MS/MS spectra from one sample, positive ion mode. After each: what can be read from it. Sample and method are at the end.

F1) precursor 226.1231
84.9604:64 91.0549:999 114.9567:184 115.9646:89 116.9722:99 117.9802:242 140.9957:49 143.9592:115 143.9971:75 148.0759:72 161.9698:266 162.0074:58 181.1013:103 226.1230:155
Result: Ion formula C15H16NO+; adduct and structure open. Likely class: Benzene and substituted derivatives. Observed at 5.0 min.
Peak formulas, by exact mass: 91.0549 C7H7+ | 148.0759 C9H10NO+ (C6H6 lost) | 181.1013 C14H13+ (CH3NO lost) | 226.1230 C15H16NO+ precursor

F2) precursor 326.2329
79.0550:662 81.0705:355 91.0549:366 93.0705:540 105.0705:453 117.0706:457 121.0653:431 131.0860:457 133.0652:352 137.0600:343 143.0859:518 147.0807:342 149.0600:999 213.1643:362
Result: Ion formula C18H32NO4+; adduct and structure open. Observed at 5.1 min.
Peak formulas, by exact mass: 79.0550 C6H7+ | 81.0705 C6H9+ | 91.0549 C7H7+ | 93.0705 C7H9+ | 105.0705 C8H9+ | 117.0706 C9H9+ | 121.0653 C8H9O+ | 131.0860 C10H11+ | 133.0652 C9H9O+ | 137.0600 C8H9O2+ | 143.0859 C11H11+ | 147.0807 C10H11O+ | 149.0600 C9H9O2+ | 213.1643 C16H21+

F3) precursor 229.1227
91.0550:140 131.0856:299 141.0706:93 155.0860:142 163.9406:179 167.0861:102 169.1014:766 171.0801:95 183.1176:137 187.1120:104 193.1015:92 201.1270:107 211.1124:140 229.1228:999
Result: Ion formula C15H17O2+; adduct and structure open. Observed at 5.2 min.
Peak formulas, by exact mass: 91.0550 C7H7+ | 131.0856 C10H11+ (C5H6O2 lost) | 141.0706 C11H9+ (C4H8O2 lost) | 155.0860 C12H11+ (C3H6O2 lost) | 167.0861 C13H11+ (C2H6O2 lost) | 169.1014 C13H13+ (C2H4O2 lost) | 183.1176 C14H15+ (CH2O2 lost) | 187.1120 C13H15O+ (C2H2O lost) | 193.1015 C15H13+ (2 H2O lost) | 211.1124 C15H15O+ (H2O lost) | 229.1228 C15H17O2+ precursor

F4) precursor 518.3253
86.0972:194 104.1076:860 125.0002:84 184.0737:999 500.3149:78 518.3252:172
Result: [M+H]+ of LPC 18:3, C26H48NO7P (rule-based lipid annotation). Observed at 5.3 min.
Peak formulas, by exact mass: 86.0972 C5H12N+ | 104.1076 C5H14NO+ | 125.0002 C2H6O4P+ | 184.0737 C5H15NO4P+ | 500.3149 C26H47NO6P+ (H2O lost) | 518.3252 C26H49NO7P+ precursor

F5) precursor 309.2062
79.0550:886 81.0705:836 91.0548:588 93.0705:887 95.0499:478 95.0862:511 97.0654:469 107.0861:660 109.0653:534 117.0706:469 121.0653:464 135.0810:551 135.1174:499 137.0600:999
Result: Ion formula C18H29O4+; adduct and structure open. Observed at 5.4 min.
Peak formulas, by exact mass: 79.0550 C6H7+ | 81.0705 C6H9+ | 91.0548 C7H7+ | 93.0705 C7H9+ | 95.0499 C6H7O+ | 95.0862 C7H11+ | 97.0654 C6H9O+ | 107.0861 C8H11+ | 109.0653 C7H9O+ | 117.0706 C9H9+ | 121.0653 C8H9O+ | 135.0810 C9H11O+ | 135.1174 C10H15+ | 137.0600 C8H9O2+
Candidates for C18H28O4 [M+H]+, with the chance of each: CCC=CCC1=C(CCCCCCCC(=O)O)CC(O)C1=O, p=0.06 | 4-(1-hydroxy-7-methyloctoxy)non-4-en-6,8-diyne-1,2-diol, C#CC#CC=C(CC(O)CO)OC(O)CCCCCC(C)C, p=0.04 | something else, p=0.90

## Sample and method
Organism: Stachytarpheta cayennensis
MS platform: Q Exactive
Latitude and longitude as deposited: 21.64 N, 158.07 W
Material: plant
Extract: methanol-water (4:1)
Method: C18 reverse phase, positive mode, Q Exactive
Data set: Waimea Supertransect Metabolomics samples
